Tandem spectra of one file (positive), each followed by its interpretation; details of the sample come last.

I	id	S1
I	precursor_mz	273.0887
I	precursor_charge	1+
mz = 98.984, relInt = 8, assignment = C2H4KO2+ (C12H14O lost)
mz = 107.049, relInt = 6, assignment = C7H7O+ (C7H11KO2 lost)
mz = 115.054, relInt = 9, assignment = C9H7+ (C5H11KO3 lost)
mz = 117.070, relInt = 16, assignment = C9H9+ (C5H9KO3 lost)
mz = 175.015, relInt = 79, assignment = C8H8KO2+ (C6H10O lost)
mz = 187.015, relInt = 86, assignment = C9H8KO2+ (C5H10O lost)
mz = 197.036, relInt = 5, assignment = C11H10KO+ (C3H8O2 lost)
mz = 205.026, relInt = 10, assignment = C9H10KO3+ (C5H8 lost)
mz = 215.047, relInt = 100, assignment = C11H12KO2+ (C3H6O lost)
mz = 273.089, relInt = 16, assignment = C14H18KO3+ (precursor)
END
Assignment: The ion is C14H18KO3+. Another ion of the same compound would help confirm this. Confidence 0.91. Eluted at 443 s.

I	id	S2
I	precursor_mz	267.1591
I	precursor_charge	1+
mz = 81.070, relInt = 47, assignment = C6H9+ (C9H14O4 lost)
mz = 93.070, relInt = 39, assignment = C7H9+ (C8H14O4 lost)
mz = 95.085, relInt = 39, assignment = C7H11+ (C8H12O4 lost)
mz = 99.044, relInt = 100, assignment = C5H7O2+ (C10H16O2 lost)
mz = 107.086, relInt = 66, assignment = C8H11+ (C7H12O4 lost)
mz = 109.065, relInt = 82, assignment = C7H9O+ (C8H14O3 lost)
mz = 119.086, relInt = 58, assignment = C9H11+ (C6H12O4 lost)
mz = 121.101, relInt = 58, assignment = C9H13+ (C6H10O4 lost)
mz = 123.080, relInt = 64, assignment = C8H11O+ (C7H12O3 lost)
mz = 133.101, relInt = 45, assignment = C10H13+ (C5H10O4 lost)
mz = 137.096, relInt = 48, assignment = C9H13O+ (C6H10O3 lost)
mz = 145.101, relInt = 83, assignment = C11H13+ (C4H10O4 lost)
mz = 149.096, relInt = 39, assignment = C10H13O+ (C5H10O3 lost)
mz = 159.117, relInt = 44, assignment = C12H15+ (C3H8O4 lost)
mz = 161.096, relInt = 39, assignment = C11H13O+ (C4H10O3 lost)
mz = 163.025, relInt = 39
mz = 163.112, relInt = 42, assignment = C11H15O+ (C4H8O3 lost)
mz = 171.117, relInt = 42, assignment = C13H15+ (C2H8O4 lost)
mz = 187.148, relInt = 47, assignment = C14H19+ (CH4O4 lost)
mz = 189.128, relInt = 52, assignment = C13H17O+ (C2H6O3 lost)
mz = 191.106, relInt = 38, assignment = C12H15O2+ (C3H8O2 lost)
mz = 193.068, relInt = 83
mz = 205.122, relInt = 37, assignment = C13H17O2+ (C2H6O2 lost)
mz = 207.138, relInt = 54, assignment = C13H19O2+ (C2H4O2 lost)
mz = 221.153, relInt = 36, assignment = C14H21O2+ (CH2O2 lost)
mz = 231.138, relInt = 92, assignment = C15H19O2+ (2 H2O lost)
mz = 249.130, relInt = 44
mz = 249.149, relInt = 100, assignment = C15H21O3+ (H2O lost)
END
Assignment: The ion is C15H23O4+. Confidence 1.00. Eluted at 444 s.

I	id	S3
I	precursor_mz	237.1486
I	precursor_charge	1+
mz = 81.070, relInt = 38, assignment = C6H9+ (C8H12O3 lost)
mz = 95.086, relInt = 25, assignment = C7H11+ (C7H10O3 lost)
mz = 97.065, relInt = 29, assignment = C6H9O+ (C8H12O2 lost)
mz = 105.070, relInt = 25, assignment = C8H9+ (C6H12O3 lost)
mz = 107.085, relInt = 36, assignment = C8H11+ (C6H10O3 lost)
mz = 109.065, relInt = 39, assignment = C7H9O+ (C7H12O2 lost)
mz = 109.101, relInt = 36, assignment = C8H13+ (C6H8O3 lost)
mz = 119.086, relInt = 27, assignment = C9H11+ (C5H10O3 lost)
mz = 121.101, relInt = 50, assignment = C9H13+ (C5H8O3 lost)
mz = 123.080, relInt = 25, assignment = C8H11O+ (C6H10O2 lost)
mz = 123.117, relInt = 56, assignment = C9H15+ (C5H6O3 lost)
mz = 133.101, relInt = 29, assignment = C10H13+ (C4H8O3 lost)
mz = 137.096, relInt = 50, assignment = C9H13O+ (C5H8O2 lost)
mz = 145.101, relInt = 23, assignment = C11H13+ (C3H8O3 lost)
mz = 147.117, relInt = 23, assignment = C11H15+ (C3H6O3 lost)
mz = 149.096, relInt = 23, assignment = C10H13O+ (C4H8O2 lost)
mz = 159.117, relInt = 41, assignment = C12H15+ (C2H6O3 lost)
mz = 161.132, relInt = 31, assignment = C12H17+ (C2H4O3 lost)
mz = 163.112, relInt = 26, assignment = C11H15O+ (C3H6O2 lost)
mz = 173.133, relInt = 28, assignment = C13H17+ (CH2O2 + H2O lost)
mz = 177.127, relInt = 36, assignment = C12H17O+ (C2H4O2 lost)
mz = 179.107, relInt = 80, assignment = C11H15O2+ (C3H6O lost)
mz = 191.143, relInt = 36, assignment = C13H19O+ (CH2O2 lost)
mz = 199.097, relInt = 39
mz = 209.154, relInt = 32
mz = 219.138, relInt = 68, assignment = C14H19O2+ (H2O lost)
mz = 219.174, relInt = 48
mz = 237.148, relInt = 100, assignment = C14H21O3+ (precursor)
END
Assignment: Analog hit: a known compound | CC1=C(CCC(C)CC(=O)O)C2(C)CCCC(C)(C)C2C(=O)C1 | [M+H]+ | delta -84.0939 | -C6H12. Likely C14H20O3, observed as [M+H]+. The scaffold is a hypothesis. Eluted at 445 s.

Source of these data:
Source given for the study: environmental samples
Mass spectrometer: Q Exactive
Study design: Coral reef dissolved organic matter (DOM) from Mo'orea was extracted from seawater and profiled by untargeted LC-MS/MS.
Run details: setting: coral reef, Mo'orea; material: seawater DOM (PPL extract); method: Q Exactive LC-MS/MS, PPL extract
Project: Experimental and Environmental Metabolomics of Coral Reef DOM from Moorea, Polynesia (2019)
